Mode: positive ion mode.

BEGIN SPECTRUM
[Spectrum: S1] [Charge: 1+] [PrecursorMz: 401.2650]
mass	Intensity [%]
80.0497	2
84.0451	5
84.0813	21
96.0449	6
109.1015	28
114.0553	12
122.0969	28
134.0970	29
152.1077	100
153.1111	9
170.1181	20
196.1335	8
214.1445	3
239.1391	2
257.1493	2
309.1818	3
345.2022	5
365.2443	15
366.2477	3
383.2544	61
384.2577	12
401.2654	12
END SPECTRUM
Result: Likely formula C20H36N2O6 ([M+H]+, ion C20H37N2O6+). Likely class: Carboxylic acids and derivatives. Retention time: 6.5 min.
Peak formulas, by exact mass: 84.0451 C4H6NO+; 84.0813 C5H10N+; 96.0449 C5H6NO+; 109.1015 C8H13+; 114.0553 C5H8NO2+; 122.0969 C8H12N+; 134.0970 C9H12N+; 152.1077 C9H14NO+; 170.1181 C9H16NO2+; 196.1335 C11H18NO2+; 345.2022 C16H29N2O6+ loss of C4H8; 365.2443 C20H33N2O4+ loss of 2 H2O; 383.2544 C20H35N2O5+ loss of H2O; 401.2654 precursor
Chance of each structure for C20H36N2O6 [M+H]+: C=C(C)CC(NC(=O)C(CO)NC(=O)CCCCC(C)C)C(O)C1(CO)CO1 (in silico) 0.19; not listed 0.81

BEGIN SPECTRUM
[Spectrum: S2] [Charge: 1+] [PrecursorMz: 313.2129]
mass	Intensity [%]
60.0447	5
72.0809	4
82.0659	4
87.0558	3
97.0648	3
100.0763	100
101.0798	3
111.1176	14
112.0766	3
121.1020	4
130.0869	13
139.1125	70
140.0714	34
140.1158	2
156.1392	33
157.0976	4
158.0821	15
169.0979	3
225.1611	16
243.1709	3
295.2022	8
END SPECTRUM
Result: The ion is C16H29N2O4+. Retention time: 6.5 min.
Peak formulas, by exact mass: 60.0447 C2H6NO+; 72.0809 C4H10N+; 100.0763 C5H10NO+; 111.1176 C8H15+; 130.0869 C6H12NO2+; 139.1125 C9H15O+; 140.0714 C7H10NO2+; 156.1392 C9H18NO+; 157.0976 C7H13N2O2+; 158.0821 C7H12NO3+; 225.1611 C12H21N2O2+ loss of C4H8O2; 295.2022 C16H27N2O3+ loss of H2O

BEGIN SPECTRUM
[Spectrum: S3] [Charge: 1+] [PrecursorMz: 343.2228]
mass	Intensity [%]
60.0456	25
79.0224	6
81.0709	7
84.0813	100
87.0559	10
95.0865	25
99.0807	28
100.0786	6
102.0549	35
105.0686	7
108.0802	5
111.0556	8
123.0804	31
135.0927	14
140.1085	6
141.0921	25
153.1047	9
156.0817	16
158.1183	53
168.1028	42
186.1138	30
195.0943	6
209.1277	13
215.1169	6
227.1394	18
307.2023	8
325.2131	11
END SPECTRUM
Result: Likely formula C17H30N2O5 ([M+H]+, ion C17H31N2O5+). Likely class: Carboxylic acids and derivatives. Retention time: 6.5 min.
Peak formulas, by exact mass: 60.0456 C2H6NO+; 81.0709 C6H9+; 84.0813 C5H10N+; 87.0559 C3H7N2O+; 95.0865 C7H11+; 99.0807 C6H11O+; 102.0549 C4H8NO2+; 111.0556 C5H7N2O+; 123.0804 C8H11O+; 135.0927 C8H11N2+; 140.1085 C8H14NO+; 141.0921 C8H13O2+; 156.0817 C11H10N+; 158.1183 C8H16NO2+; 168.1028 C9H14NO2+; 186.1138 C9H16NO3+; 227.1394 C11H19N2O3+; 307.2023 C17H27N2O3+ loss of 2 H2O; 325.2131 C17H29N2O4+ loss of H2O

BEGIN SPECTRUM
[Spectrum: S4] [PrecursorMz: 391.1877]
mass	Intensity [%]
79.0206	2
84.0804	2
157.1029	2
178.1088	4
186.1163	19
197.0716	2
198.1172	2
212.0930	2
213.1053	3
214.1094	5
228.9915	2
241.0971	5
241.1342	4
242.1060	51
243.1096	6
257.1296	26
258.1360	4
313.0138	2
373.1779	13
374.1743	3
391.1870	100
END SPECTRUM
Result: Unassigned. Retention time: 6.6 min.

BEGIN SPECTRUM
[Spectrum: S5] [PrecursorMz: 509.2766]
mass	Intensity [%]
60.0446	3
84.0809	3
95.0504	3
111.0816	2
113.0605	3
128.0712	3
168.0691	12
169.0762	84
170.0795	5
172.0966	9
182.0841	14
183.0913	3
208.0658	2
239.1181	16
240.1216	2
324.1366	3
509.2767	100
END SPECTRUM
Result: No annotation. Retention time: 6.6 min.

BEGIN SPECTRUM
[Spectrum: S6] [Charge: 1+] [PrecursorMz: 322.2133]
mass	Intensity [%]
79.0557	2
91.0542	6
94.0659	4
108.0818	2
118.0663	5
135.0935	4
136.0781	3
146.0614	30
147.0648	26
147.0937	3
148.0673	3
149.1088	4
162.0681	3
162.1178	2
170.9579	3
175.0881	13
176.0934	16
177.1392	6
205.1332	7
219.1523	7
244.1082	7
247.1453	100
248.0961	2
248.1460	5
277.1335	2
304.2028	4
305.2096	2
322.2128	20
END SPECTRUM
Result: Best ion formula, uncertain: C17H28N3O3+. Retention time: 6.6 min.
Peak formulas, by exact mass: 91.0542 C7H7+; 118.0663 C8H8N+; 146.0614 C9H8NO+; 149.1088 C9H13N2+; 175.0881 C10H11N2O+; 177.1392 C11H17N2+; 247.1453 C14H19N2O2+ loss of C3H9NO; 304.2028 C17H26N3O2+ loss of H2O; 322.2128 precursor

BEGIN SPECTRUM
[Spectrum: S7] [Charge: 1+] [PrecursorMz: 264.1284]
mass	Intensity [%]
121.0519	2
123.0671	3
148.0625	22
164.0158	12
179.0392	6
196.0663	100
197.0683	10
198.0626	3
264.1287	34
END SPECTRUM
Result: Likely formula C12H17N5S ([M+H]+, ion C12H18N5S+). Likely class: Imidazopyrimidines. Retention time: 6.6 min.
Peak formulas, by exact mass: 148.0625 C6H6N5+; 164.0158 C6H4N4S+•; 179.0392 C7H7N4S+ loss of C5H11N; 196.0663 C7H10N5S+ loss of C5H8; 264.1287 precursor
Chance of each structure for C12H17N5S [M+H]+: CSc1nc(NCC=C(C)C)c2ncn(C)c2n1 0.48; CSc1nc(NCC=C(C)C)c2c(ncn2C)n1 0.05; CSc1nc(NCC=C(C)C)c2n[nH]c(C)c2n1 0.03; CSc1nc(NCC=C(C)C)c2[nH]c(C)nc2n1 (in silico) 0.03; not listed 0.41

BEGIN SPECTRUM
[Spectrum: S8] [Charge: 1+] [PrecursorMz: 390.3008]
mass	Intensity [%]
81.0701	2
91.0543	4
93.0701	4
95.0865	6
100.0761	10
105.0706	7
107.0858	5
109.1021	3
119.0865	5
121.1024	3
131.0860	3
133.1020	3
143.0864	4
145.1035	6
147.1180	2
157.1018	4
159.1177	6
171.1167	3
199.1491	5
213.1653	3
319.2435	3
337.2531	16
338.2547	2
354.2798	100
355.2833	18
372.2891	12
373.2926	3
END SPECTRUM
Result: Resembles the [M+H-H2O]+ spectrum of cholic acid (CC(CCC(=O)O)C1CCC2C3C(O)CC4CC(O)CCC4(C)C3CC(O)C12C, m/z 391.2843); the precursor differs by +HN -O. Ion formula C24H40NO3+. Most simply O replaced by NH (such as acid to amide), position undetermined. The scaffold is a hypothesis. Retention time: 6.6 min.
Peak formulas, by exact mass: 81.0701 C6H9+; 91.0543 C7H7+; 93.0701 C7H9+; 95.0865 C7H11+; 100.0761 C5H10NO+; 105.0706 C8H9+; 107.0858 C8H11+; 109.1021 C8H13+; 119.0865 C9H11+; 121.1024 C9H13+; 131.0860 C10H11+; 133.1020 C10H13+; 143.0864 C11H11+; 147.1180 C11H15+; 157.1018 C12H13+; 159.1177 C12H15+; 171.1167 C13H15+; 199.1491 C15H19+; 213.1653 C16H21+; 337.2531 C24H33O+ loss of 2 H2O + NH3; 354.2798 C24H36NO+ loss of 2 H2O

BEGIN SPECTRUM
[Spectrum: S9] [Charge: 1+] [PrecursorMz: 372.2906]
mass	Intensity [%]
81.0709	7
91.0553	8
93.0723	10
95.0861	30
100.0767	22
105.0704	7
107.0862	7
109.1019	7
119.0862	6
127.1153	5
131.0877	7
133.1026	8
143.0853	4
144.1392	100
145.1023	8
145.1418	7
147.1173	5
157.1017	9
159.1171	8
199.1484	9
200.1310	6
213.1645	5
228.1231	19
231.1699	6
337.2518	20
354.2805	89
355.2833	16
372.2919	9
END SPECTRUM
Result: The ion is C24H38NO2+. Retention time: 6.7 min.
Peak formulas, by exact mass: 81.0709 C6H9+; 91.0553 C7H7+; 95.0861 C7H11+; 100.0767 C5H10NO+; 105.0704 C8H9+; 107.0862 C8H11+; 109.1019 C8H13+; 119.0862 C9H11+; 133.1026 C10H13+; 143.0853 C11H11+; 144.1392 C8H18NO+; 145.1023 C11H13+; 147.1173 C11H15+; 157.1017 C12H13+; 159.1171 C12H15+; 199.1484 C15H19+; 213.1645 C16H21+; 354.2805 C24H36NO+ loss of H2O; 372.2919 precursor

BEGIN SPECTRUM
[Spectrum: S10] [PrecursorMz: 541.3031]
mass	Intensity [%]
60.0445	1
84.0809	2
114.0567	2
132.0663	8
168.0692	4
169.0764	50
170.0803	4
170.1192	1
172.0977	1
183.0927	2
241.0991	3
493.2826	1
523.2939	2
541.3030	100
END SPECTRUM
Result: No annotation. Retention time: 6.7 min.

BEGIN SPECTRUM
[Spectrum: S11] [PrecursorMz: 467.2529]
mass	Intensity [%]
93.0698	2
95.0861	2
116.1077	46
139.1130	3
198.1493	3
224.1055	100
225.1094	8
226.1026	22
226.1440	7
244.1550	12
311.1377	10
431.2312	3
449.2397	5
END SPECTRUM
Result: No annotation. Retention time: 6.7 min.

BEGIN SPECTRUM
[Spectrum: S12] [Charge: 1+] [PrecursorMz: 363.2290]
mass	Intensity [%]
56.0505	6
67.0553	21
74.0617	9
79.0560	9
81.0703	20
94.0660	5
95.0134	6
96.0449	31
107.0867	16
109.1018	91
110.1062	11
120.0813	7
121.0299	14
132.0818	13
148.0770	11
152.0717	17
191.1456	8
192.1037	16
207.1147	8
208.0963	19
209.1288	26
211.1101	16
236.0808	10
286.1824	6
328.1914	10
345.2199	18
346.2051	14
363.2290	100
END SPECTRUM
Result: Best ion formula, uncertain: C20H31N2O4+. Retention time: 6.7 min.
Peak formulas, by exact mass: 56.0505 C3H6N+; 67.0553 C5H7+; 81.0703 C6H9+; 94.0660 C6H8N+; 95.0134 C5H3O2+; 96.0449 C5H6NO+; 107.0867 C8H11+; 109.1018 C8H13+; 120.0813 C8H10N+; 121.0299 C7H5O2+; 132.0818 C9H10N+; 148.0770 C9H10NO+; 152.0717 C8H10NO2+; 192.1037 C11H14NO2+; 207.1147 C11H15N2O2+; 209.1288 C11H17N2O2+; 236.0808 C11H12N2O4+•; 286.1824 C18H24NO2+ loss of C2H7NO2; 328.1914 C20H26NO3+ loss of H2O + NH3; 345.2199 C20H29N2O3+ loss of H2O; 363.2290 precursor

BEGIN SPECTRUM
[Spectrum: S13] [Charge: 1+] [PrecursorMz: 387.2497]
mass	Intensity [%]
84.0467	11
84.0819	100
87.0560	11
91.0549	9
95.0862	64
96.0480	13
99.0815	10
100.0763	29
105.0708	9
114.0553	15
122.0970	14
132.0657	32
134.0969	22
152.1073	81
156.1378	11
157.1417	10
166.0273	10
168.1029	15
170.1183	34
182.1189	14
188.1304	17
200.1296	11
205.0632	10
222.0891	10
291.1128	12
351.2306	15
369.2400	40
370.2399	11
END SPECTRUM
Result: Best ion formula, uncertain: C19H35N2O6+. Retention time: 6.7 min.
Peak formulas, by exact mass: 84.0819 C5H10N+; 87.0560 C3H7N2O+; 91.0549 C7H7+; 95.0862 C7H11+; 99.0815 C6H11O+; 100.0763 C5H10NO+; 105.0708 C8H9+; 114.0553 C5H8NO2+; 122.0970 C8H12N+; 132.0657 C5H10NO3+; 134.0969 C9H12N+; 152.1073 C9H14NO+; 168.1029 C9H14NO2+; 170.1183 C9H16NO2+; 182.1189 C10H16NO2+; 200.1296 C10H18NO3+; 351.2306 C19H31N2O4+ loss of 2 H2O; 369.2400 C19H33N2O5+ loss of H2O

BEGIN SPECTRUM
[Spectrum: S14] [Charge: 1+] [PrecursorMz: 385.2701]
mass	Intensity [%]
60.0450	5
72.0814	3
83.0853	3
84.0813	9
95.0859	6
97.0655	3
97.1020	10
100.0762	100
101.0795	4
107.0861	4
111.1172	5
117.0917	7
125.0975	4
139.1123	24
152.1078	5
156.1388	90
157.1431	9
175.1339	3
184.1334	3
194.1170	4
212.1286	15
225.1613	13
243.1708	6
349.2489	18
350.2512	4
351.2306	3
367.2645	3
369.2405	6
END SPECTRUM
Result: The ion is C20H37N2O5+. Retention time: 6.7 min.
Peak formulas, by exact mass: 60.0450 C2H6NO+; 84.0813 C5H10N+; 95.0859 C7H11+; 97.1020 C7H13+; 100.0762 C5H10NO+; 111.1172 C8H15+; 117.0917 C6H13O2+; 125.0975 C8H13O+; 139.1123 C9H15O+; 152.1078 C9H14NO+; 156.1388 C9H18NO+; 212.1286 C11H18NO3+; 225.1613 C12H21N2O2+; 243.1708 C12H23N2O3+; 349.2489 C20H33N2O3+ loss of 2 H2O; 369.2405 C19H33N2O5+ loss of CH4

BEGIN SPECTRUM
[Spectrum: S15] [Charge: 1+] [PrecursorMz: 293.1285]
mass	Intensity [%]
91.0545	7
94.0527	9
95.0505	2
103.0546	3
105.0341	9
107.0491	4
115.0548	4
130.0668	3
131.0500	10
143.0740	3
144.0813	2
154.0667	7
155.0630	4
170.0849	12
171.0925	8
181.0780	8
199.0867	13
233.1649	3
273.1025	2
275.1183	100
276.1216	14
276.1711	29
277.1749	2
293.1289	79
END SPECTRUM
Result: Likely formula C18H16N2O2 ([M+H]+, ion C18H17N2O2+). Retention time: 6.8 min.
Peak formulas, by exact mass: 91.0545 C7H7+; 105.0341 C7H5O+; 107.0491 C7H7O+; 131.0500 C9H7O+; 154.0667 C11H8N+; 170.0849 C11H10N2+•; 171.0925 C11H11N2+; 199.0867 C12H11N2O+ loss of C6H6O; 275.1183 C18H15N2O+ loss of H2O; 293.1289 precursor

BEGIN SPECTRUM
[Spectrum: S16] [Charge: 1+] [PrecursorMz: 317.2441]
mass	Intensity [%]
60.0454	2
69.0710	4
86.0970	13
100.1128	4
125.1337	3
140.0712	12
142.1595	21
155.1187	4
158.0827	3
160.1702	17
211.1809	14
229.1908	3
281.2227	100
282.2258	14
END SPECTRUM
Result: Likely formula C16H32N2O4 ([M+H]+, ion C16H33N2O4+). Likely class: Carboxylic acids and derivatives. Retention time: 6.8 min.
Peak formulas, by exact mass: 69.0710 C5H9+; 86.0970 C5H12N+; 140.0712 C7H10NO2+; 142.1595 C9H20N+; 160.1702 C9H22NO+; 211.1809 C12H23N2O+; 281.2227 C16H29N2O2+ loss of 2 H2O

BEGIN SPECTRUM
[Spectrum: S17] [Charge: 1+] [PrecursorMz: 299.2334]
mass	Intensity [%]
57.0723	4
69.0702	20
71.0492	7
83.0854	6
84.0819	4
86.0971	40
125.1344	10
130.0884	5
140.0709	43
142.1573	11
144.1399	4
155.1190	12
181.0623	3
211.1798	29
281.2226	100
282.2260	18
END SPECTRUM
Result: Likely formula C16H30N2O3 ([M+H]+, ion C16H31N2O3+). Retention time: 6.8 min.
Peak formulas, by exact mass: 69.0702 C5H9+; 71.0492 C4H7O+; 83.0854 C6H11+; 86.0971 C5H12N+; 140.0709 C7H10NO2+; 144.1399 C8H18NO+; 155.1190 C8H15N2O+; 281.2226 C16H29N2O2+ loss of H2O

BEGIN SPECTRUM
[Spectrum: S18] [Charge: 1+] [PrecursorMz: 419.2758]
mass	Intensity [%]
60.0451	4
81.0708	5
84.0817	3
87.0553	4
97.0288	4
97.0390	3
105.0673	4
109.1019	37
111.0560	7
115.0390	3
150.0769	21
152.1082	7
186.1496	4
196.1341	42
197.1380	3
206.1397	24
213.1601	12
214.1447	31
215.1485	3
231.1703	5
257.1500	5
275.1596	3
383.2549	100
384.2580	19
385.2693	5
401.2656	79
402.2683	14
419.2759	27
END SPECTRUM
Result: Best ion formula, uncertain: C20H39N2O7+. Retention time: 6.8 min.
Peak formulas, by exact mass: 60.0451 C2H6NO+; 81.0708 C6H9+; 87.0553 C3H7N2O+; 109.1019 C8H13+; 111.0560 C5H7N2O+; 150.0769 C5H12NO4+; 152.1082 C9H14NO+; 196.1341 C11H18NO2+; 206.1397 C9H20NO4+; 213.1601 C11H21N2O2+; 214.1447 C11H20NO3+; 231.1703 C11H23N2O3+; 257.1500 C12H21N2O4+; 383.2549 C20H35N2O5+ loss of 2 H2O; 401.2656 C20H37N2O6+ loss of H2O; 419.2759 precursor

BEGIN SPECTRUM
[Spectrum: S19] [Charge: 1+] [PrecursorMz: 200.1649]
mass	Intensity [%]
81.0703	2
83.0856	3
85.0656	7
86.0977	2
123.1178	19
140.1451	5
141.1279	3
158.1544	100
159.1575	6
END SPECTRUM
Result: The ion is C11H22NO2+. Retention time: 6.8 min.
Peak formulas, by exact mass: 85.0656 C5H9O+; 123.1178 C9H15+ loss of C2H7NO2; 158.1544 C9H20NO+ loss of C2H2O

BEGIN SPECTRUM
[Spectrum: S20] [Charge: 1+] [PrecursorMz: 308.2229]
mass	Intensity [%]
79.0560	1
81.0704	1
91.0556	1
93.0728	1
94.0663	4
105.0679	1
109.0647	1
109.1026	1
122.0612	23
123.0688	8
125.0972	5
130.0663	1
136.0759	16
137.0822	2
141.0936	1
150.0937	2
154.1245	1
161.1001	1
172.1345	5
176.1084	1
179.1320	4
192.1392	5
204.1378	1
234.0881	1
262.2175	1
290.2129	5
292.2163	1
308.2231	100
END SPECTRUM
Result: Likely formula C18H29NO3 ([M+H]+, ion C18H30NO3+). Likely class: Pyridines and derivatives. Retention time: 6.8 min.
Peak formulas, by exact mass: 81.0704 C6H9+; 91.0556 C7H7+; 94.0663 C6H8N+; 109.0647 C7H9O+; 122.0612 C7H8NO+; 123.0688 C7H9NO+•; 125.0972 C8H13O+; 136.0759 C8H10NO+; 172.1345 C9H18NO2+; 176.1084 C11H14NO+; 179.1320 C11H17NO+•; 192.1392 C12H18NO+; 262.2175 C17H28NO+ loss of CH2O2; 290.2129 C18H28NO2+ loss of H2O; 308.2231 precursor
Chance of each structure for C18H29NO3 [M+H]+: 1-hydroxy-12-(5-hydroxy-6-methylpyridin-2-yl)dodecan-6-one, Cc1nc(CCCCCCC(=O)CCCCCO)ccc1O 0.25; Cc1ccc(O)c(CCCCCCCCCCCC(=O)O)n1 (in silico) 0.05; not listed 0.70

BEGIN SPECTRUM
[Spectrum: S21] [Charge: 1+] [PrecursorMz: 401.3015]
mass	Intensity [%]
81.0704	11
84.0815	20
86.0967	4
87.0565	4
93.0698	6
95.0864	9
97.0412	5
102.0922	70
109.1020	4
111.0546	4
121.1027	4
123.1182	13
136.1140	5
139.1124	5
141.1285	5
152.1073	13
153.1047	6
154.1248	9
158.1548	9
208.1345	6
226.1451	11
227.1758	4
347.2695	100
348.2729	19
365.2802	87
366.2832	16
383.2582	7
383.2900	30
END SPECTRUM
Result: Likely formula C21H40N2O5 ([M+H]+, ion C21H41N2O5+). Retention time: 6.9 min.
Peak formulas, by exact mass: 81.0704 C6H9+; 84.0815 C5H10N+; 86.0967 C5H12N+; 93.0698 C7H9+; 95.0864 C7H11+; 102.0922 C5H12NO+; 109.1020 C8H13+; 123.1182 C9H15+; 139.1124 C9H15O+; 141.1285 C9H17O+; 152.1073 C9H14NO+; 158.1548 C9H20NO+; 208.1345 C12H18NO2+; 226.1451 C12H20NO3+; 347.2695 C21H35N2O2+ loss of 3 H2O; 365.2802 C21H37N2O3+ loss of 2 H2O

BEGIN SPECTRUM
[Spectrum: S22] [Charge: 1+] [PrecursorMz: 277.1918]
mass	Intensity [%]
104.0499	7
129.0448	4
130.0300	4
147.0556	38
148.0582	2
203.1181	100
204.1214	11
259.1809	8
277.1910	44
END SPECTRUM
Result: Likely formula C16H24N2O2 ([M+H]+, ion C16H25N2O2+). Retention time: 6.9 min.
Peak formulas, by exact mass: 104.0499 C7H6N+; 147.0556 C8H7N2O+; 203.1181 C12H15N2O+ loss of C4H10O; 259.1809 C16H23N2O+ loss of H2O; 277.1910 precursor
Chance of each structure for C16H24N2O2 [M+H]+: CCCCN(CCCC)C(=N)c1ccccc1C(=O)O (in silico) 0.14; CCCCN(C=Nc1ccccc1C(=O)O)CCCC (in silico) 0.05; 3,3-dibutoxyisoindol-1-amine, CCCCOC1(OCCCC)N=C(N)c2ccccc21 0.04; not listed 0.77

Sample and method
Source: Streptomyces sp. BRA-346
MS platform: ESI-qQTOF Impact II
Study design: Streptomyces sp. BRA-346 was cultured in A1 medium with or without chemical elicitors to induce epoxyketone peptide production. Crude ethyl acetate extracts and 50% methanol C8 fractions were compared by UPLC-MS/MS and molecular networking.
This injection: dose: 100 ug/ml; treatment: ampicillin; medium: A1 medium
Data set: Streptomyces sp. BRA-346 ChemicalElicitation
